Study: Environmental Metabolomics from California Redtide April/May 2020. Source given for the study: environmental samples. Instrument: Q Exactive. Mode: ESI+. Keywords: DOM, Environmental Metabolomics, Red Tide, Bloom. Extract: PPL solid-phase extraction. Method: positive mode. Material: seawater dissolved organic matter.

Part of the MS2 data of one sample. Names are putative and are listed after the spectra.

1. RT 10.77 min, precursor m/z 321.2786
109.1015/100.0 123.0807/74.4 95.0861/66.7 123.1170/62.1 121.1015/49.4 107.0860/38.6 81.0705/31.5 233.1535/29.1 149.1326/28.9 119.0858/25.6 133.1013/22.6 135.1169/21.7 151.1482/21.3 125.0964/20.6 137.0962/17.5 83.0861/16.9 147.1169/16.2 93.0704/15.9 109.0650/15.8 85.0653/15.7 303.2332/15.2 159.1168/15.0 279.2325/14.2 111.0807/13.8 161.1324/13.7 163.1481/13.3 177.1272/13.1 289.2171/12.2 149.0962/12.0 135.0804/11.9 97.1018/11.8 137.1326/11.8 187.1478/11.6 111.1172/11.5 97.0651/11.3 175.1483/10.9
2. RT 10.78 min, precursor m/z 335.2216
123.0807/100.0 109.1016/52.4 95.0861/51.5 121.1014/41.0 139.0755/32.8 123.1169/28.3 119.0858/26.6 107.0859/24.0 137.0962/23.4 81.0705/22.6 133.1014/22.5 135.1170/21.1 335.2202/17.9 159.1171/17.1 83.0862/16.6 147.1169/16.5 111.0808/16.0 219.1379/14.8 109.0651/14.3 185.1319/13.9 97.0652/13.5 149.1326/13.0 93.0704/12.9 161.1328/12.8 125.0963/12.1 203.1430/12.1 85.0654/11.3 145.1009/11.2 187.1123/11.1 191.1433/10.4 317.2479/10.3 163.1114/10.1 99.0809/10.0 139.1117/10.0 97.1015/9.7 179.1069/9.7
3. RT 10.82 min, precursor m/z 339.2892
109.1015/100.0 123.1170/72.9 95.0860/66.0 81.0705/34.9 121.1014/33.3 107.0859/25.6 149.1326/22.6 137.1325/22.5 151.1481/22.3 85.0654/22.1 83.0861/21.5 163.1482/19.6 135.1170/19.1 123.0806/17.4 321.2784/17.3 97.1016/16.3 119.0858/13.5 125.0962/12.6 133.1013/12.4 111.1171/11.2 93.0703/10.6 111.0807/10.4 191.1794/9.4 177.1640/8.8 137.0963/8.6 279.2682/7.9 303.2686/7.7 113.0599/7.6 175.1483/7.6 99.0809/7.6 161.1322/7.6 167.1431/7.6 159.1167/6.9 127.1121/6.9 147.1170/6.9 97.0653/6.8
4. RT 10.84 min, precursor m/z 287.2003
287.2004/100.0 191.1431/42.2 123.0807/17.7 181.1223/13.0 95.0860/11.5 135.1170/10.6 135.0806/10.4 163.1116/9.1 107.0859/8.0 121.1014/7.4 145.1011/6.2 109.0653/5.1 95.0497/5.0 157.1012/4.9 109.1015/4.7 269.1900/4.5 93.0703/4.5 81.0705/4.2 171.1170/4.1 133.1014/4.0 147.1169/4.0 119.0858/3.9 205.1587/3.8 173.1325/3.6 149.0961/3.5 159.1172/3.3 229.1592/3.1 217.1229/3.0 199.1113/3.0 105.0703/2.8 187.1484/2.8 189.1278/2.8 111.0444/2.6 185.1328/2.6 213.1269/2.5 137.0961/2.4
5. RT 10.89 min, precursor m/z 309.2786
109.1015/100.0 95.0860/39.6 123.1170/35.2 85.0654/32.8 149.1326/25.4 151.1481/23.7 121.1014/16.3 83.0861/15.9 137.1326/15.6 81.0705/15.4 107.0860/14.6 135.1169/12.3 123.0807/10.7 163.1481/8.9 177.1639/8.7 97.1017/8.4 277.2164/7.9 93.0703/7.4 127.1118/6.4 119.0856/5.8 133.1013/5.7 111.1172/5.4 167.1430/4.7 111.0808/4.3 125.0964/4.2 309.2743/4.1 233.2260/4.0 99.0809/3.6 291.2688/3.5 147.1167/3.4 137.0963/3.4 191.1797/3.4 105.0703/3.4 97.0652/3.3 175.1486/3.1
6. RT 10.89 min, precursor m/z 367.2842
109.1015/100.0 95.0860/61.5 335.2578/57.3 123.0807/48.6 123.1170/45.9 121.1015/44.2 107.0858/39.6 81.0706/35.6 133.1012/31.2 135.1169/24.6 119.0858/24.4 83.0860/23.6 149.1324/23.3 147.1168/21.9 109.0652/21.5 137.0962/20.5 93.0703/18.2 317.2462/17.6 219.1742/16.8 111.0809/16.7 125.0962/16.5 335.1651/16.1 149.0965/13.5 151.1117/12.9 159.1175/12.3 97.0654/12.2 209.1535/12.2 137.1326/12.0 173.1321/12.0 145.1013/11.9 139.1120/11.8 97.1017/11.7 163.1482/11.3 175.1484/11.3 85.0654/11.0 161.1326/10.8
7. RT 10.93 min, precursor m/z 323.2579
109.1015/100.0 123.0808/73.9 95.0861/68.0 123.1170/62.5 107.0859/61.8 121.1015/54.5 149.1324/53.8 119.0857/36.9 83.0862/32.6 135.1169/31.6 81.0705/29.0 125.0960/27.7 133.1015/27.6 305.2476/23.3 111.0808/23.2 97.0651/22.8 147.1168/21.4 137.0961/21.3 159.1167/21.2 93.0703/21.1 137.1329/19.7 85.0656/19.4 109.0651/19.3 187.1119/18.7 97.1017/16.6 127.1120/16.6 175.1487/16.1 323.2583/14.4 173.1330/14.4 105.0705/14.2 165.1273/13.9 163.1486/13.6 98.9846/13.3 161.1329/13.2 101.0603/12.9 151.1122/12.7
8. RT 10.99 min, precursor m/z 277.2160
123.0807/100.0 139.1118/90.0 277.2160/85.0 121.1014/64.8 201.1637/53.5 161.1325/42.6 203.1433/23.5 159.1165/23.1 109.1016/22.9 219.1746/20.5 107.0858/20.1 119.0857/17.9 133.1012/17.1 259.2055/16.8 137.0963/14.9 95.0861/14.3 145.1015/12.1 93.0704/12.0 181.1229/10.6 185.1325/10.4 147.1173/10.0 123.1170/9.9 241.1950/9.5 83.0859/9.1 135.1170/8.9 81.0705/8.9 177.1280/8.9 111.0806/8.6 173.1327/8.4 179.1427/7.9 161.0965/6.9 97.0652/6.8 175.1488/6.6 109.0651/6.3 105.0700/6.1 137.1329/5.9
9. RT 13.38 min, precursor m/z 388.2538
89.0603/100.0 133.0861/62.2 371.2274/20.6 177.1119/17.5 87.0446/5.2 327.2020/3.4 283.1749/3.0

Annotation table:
1 (321.2786): Ion formula C21H37O2+; adduct and structure open.
Annotated peaks: 81.0705 C6H9+ | 83.0861 C6H11+ | 85.0653 C5H9O+ | 93.0704 C7H9+ | 95.0861 C7H11+ | 97.0651 C6H9O+ | 97.1018 C7H13+ | 107.0860 C8H11+ | 109.0650 C7H9O+ | 109.1015 C8H13+ | 111.0807 C7H11O+ | 111.1172 C8H15+ | 119.0858 C9H11+ | 123.1170 C9H15+ | 125.0964 C8H13O+ | 135.1169 C10H15+ | 137.1326 C10H17+ | 147.1169 C11H15+ | 149.0962 C10H13O+ | 149.1326 C11H17+ | 151.1482 C11H19+ | 159.1168 C12H15+ | 161.1324 C12H17+ | 163.1481 C12H19+ | 175.1483 C13H19+ | 177.1272 C12H17O+ | 279.2325 C18H31O2+
2 (335.2216): Ion formula C20H31O4+; adduct and structure open.
Annotated peaks: 81.0705 C6H9+ | 83.0862 C6H11+ | 85.0654 C5H9O+ | 93.0704 C7H9+ | 95.0861 C7H11+ | 97.0652 C6H9O+ | 97.1015 C7H13+ | 99.0809 C6H11O+ | 107.0859 C8H11+ | 109.0651 C7H9O+ | 109.1016 C8H13+ | 111.0808 C7H11O+ | 119.0858 C9H11+ | 123.1169 C9H15+ | 125.0963 C8H13O+ | 135.1170 C10H15+ | 139.0755 C8H11O2+ | 139.1117 C9H15O+ | 147.1169 C11H15+ | 149.1326 C11H17+ | 159.1171 C12H15+ | 161.1328 C12H17+ | 163.1114 C11H15O+ | 179.1069 C11H15O2+ | 187.1123 C13H15O+ | 191.1433 C13H19O+ | 203.1430 C14H19O+ | 219.1379 C14H19O2+ | 335.2202 precursor
3 (339.2892): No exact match. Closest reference: FA 20:2 ([M+H]+ 309.2788), shifted by +30.0106 (+CH2O). Formula C21H38O3, [M+H]+. The formula is firmer than the structure.
Annotated peaks: 81.0705 C6H9+ | 83.0861 C6H11+ | 85.0654 C5H9O+ | 93.0703 C7H9+ | 95.0860 C7H11+ | 97.0653 C6H9O+ | 97.1016 C7H13+ | 99.0809 C6H11O+ | 107.0859 C8H11+ | 109.1015 C8H13+ | 111.0807 C7H11O+ | 111.1171 C8H15+ | 113.0599 C6H9O2+ | 119.0858 C9H11+ | 123.1170 C9H15+ | 125.0962 C8H13O+ | 127.1121 C8H15O+ | 135.1170 C10H15+ | 137.1325 C10H17+ | 147.1170 C11H15+ | 149.1326 C11H17+ | 151.1481 C11H19+ | 161.1322 C12H17+ | 163.1482 C12H19+ | 167.1431 C11H19O+ | 175.1483 C13H19+ | 177.1640 C13H21+ | 191.1794 C14H23+ | 303.2686 C21H35O+
4 (287.2003): Ion formula C19H27O2+; adduct and structure open.
Annotated peaks: 81.0705 C6H9+ | 93.0703 C7H9+ | 95.0497 C6H7O+ | 95.0860 C7H11+ | 105.0703 C8H9+ | 107.0859 C8H11+ | 109.0653 C7H9O+ | 109.1015 C8H13+ | 111.0444 C6H7O2+ | 119.0858 C9H11+ | 135.1170 C10H15+ | 147.1169 C11H15+ | 149.0961 C10H13O+ | 157.1012 C12H13+ | 159.1172 C12H15+ | 163.1116 C11H15O+ | 171.1170 C13H15+ | 173.1325 C13H17+ | 181.1223 C11H17O2+ | 185.1328 C14H17+ | 187.1484 C14H19+ | 189.1278 C13H17O+ | 191.1431 C13H19O+ | 205.1587 C14H21O+ | 217.1229 C14H17O2+ | 229.1592 C16H21O+ | 269.1900 C19H25O+ | 287.2004 precursor
5 (309.2786): Likely formula C20H36O2 ([M+H]+, ion C20H37O2+).
Annotated peaks: 81.0705 C6H9+ | 83.0861 C6H11+ | 85.0654 C5H9O+ | 93.0703 C7H9+ | 95.0860 C7H11+ | 97.1017 C7H13+ | 107.0860 C8H11+ | 109.1015 C8H13+ | 111.0808 C7H11O+ | 111.1172 C8H15+ | 119.0856 C9H11+ | 123.1170 C9H15+ | 125.0964 C8H13O+ | 127.1118 C8H15O+ | 135.1169 C10H15+ | 137.1326 C10H17+ | 149.1326 C11H17+ | 151.1481 C11H19+ | 163.1481 C12H19+ | 167.1430 C11H19O+ | 177.1639 C13H21+
6 (367.2842): Ion formula C22H39O4+; adduct and structure open. Confidence 0.98.
Annotated peaks: 81.0706 C6H9+ | 83.0860 C6H11+ | 85.0654 C5H9O+ | 93.0703 C7H9+ | 95.0860 C7H11+ | 97.0654 C6H9O+ | 97.1017 C7H13+ | 107.0858 C8H11+ | 109.0652 C7H9O+ | 109.1015 C8H13+ | 111.0809 C7H11O+ | 119.0858 C9H11+ | 123.1170 C9H15+ | 125.0962 C8H13O+ | 135.1169 C10H15+ | 137.1326 C10H17+ | 139.1120 C9H15O+ | 147.1168 C11H15+ | 149.0965 C10H13O+ | 149.1324 C11H17+ | 151.1117 C10H15O+ | 159.1175 C12H15+ | 161.1326 C12H17+ | 163.1482 C12H19+ | 175.1484 C13H19+ | 209.1535 C13H21O2+ | 219.1742 C15H23O+
7 (323.2579): Ion formula C20H35O3+; adduct and structure open.
Annotated peaks: 81.0705 C6H9+ | 83.0862 C6H11+ | 85.0656 C5H9O+ | 93.0703 C7H9+ | 95.0861 C7H11+ | 97.0651 C6H9O+ | 97.1017 C7H13+ | 101.0603 C5H9O2+ | 105.0705 C8H9+ | 107.0859 C8H11+ | 109.0651 C7H9O+ | 109.1015 C8H13+ | 111.0808 C7H11O+ | 119.0857 C9H11+ | 123.1170 C9H15+ | 125.0960 C8H13O+ | 127.1120 C8H15O+ | 135.1169 C10H15+ | 137.1329 C10H17+ | 147.1168 C11H15+ | 149.1324 C11H17+ | 151.1122 C10H15O+ | 159.1167 C12H15+ | 161.1329 C12H17+ | 163.1486 C12H19+ | 165.1273 C11H17O+ | 173.1330 C13H17+ | 175.1487 C13H19+ | 323.2583 precursor
8 (277.2160): Ion formula C18H29O2+; adduct and structure open.
Annotated peaks: 81.0705 C6H9+ | 83.0859 C6H11+ | 93.0704 C7H9+ | 95.0861 C7H11+ | 97.0652 C6H9O+ | 105.0700 C8H9+ | 107.0858 C8H11+ | 109.0651 C7H9O+ | 109.1016 C8H13+ | 111.0806 C7H11O+ | 119.0857 C9H11+ | 123.1170 C9H15+ | 135.1170 C10H15+ | 137.1329 C10H17+ | 139.1118 C9H15O+ | 147.1173 C11H15+ | 159.1165 C12H15+ | 161.0965 C11H13O+ | 161.1325 C12H17+ | 173.1327 C13H17+ | 175.1488 C13H19+ | 177.1280 C12H17O+ | 181.1229 C11H17O2+ | 201.1637 C15H21+ | 203.1433 C14H19O+ | 219.1746 C15H23O+ | 241.1950 C18H25+ | 277.2160 precursor
9 (388.2538): Octaethylene glycol, OCCOCCOCCOCCOCCOCCOCCOCCO or a close isomer (C16H34O9, [M+NH4]+). Class: Organooxygen compounds.
Annotated peaks: 87.0446 C4H7O2+ | 89.0603 C4H9O2+ | 177.1119 C8H17O4+
Possible structures for C16H34O9 [M+NH4]+ (probability): 0.45 Octaethylene glycol, OCCOCCOCCOCCOCCOCCOCCOCCO | 0.55 other
